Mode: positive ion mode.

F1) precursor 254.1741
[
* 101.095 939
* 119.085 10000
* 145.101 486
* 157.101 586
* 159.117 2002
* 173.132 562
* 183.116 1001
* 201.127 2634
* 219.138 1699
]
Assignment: Likely formula C14H20O3 ([M+NH4]+, ion C14H24NO3+). (p = 0.96). Retention 3.1 min.
Fragment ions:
- 219.138 C14H19O2+ (H2O + NH3 lost)
- 201.127 C14H17O+ (2 H2O + NH3 lost)
- 183.116 C14H15+ (H9NO3 lost)
- 173.132 C13H17+ (CH7NO3 lost)
- 159.117 C12H15+ (C2H9NO3 lost)
- 157.101 C12H13+ (C2H11NO3 lost)
- 145.101 C11H13+ (C3H11NO3 lost)
- 119.085 C9H11+ (C5H13NO3 lost)

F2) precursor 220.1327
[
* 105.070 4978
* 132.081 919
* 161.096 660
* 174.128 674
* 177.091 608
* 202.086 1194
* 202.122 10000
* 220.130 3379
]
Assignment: Likely formula C13H17NO2 ([M+H]+, ion C13H18NO2+). (p = 0.98). Retention 3.1 min.
Fragment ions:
- 220.130 C13H18NO2+ (precursor)
- 202.122 C13H16NO+ (H2O lost)
- 177.091 C11H13O2+ (C2H5N lost)
- 174.128 C12H16N+ (CH2O2 lost)
- 161.096 C11H13O+ (C2H5NO lost)
- 132.081 C9H10N+ (C4H8O2 lost)
- 105.070 C8H9+ (C5H9NO2 lost)
Structure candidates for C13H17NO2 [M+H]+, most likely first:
- 3-methyl-2-oxo-N-(2-phenylethyl)butanamide, CC(C)C(=O)C(=O)NCCc1ccccc1 0.07
- 4-oxo-N-(2-phenylethyl)pentanamide, CC(=O)CCC(=O)NCCc1ccccc1 0.04
- something else 0.89

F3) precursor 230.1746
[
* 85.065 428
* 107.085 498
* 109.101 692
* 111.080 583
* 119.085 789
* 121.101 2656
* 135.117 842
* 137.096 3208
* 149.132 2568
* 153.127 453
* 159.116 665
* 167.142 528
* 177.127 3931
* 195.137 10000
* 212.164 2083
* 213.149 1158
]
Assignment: Composition C12H24NO3+; not identified further. Class: Lactones. (p = 1.00). Retention 3.1 min.
Fragment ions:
- 213.149 C12H21O3+ (NH3 lost)
- 212.164 C12H22NO2+ (H2O lost)
- 195.137 C12H19O2+ (H2O + NH3 lost)
- 177.127 C12H17O+ (2 H2O + NH3 lost)
- 167.142 C11H19O+ (CH5NO2 lost)
- 159.116 C12H15+ (H9NO3 lost)
- 153.127 C10H17O+ (C2H7NO2 lost)
- 149.132 C11H17+ (CH7NO3 lost)
- 137.096 C9H13O+ (C3H11NO2 lost)
- 135.117 C10H15+ (C2H9NO3 lost)
- 121.101 C9H13+ (C3H11NO3 lost)
- 119.085 C9H11+ (C3H13NO3 lost)
- 111.080 C7H11O+ (C5H13NO2 lost)
- 109.101 C8H13+ (C4H11NO3 lost)
- 107.085 C8H11+ (C4H13NO3 lost)
- 85.065 C5H9O+ (C7H15NO2 lost)

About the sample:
Sample origin: Homo sapiens
MS platform: Q Exactive
Sample: material: tooth powder; clinical group: no disease reported; extract: methanol-water (1:1); method: C18 reverse phase, ESI positive, Q Exactive
Data set: phase2 1000 teeth
Keywords: Teeth, Stains
MassIVE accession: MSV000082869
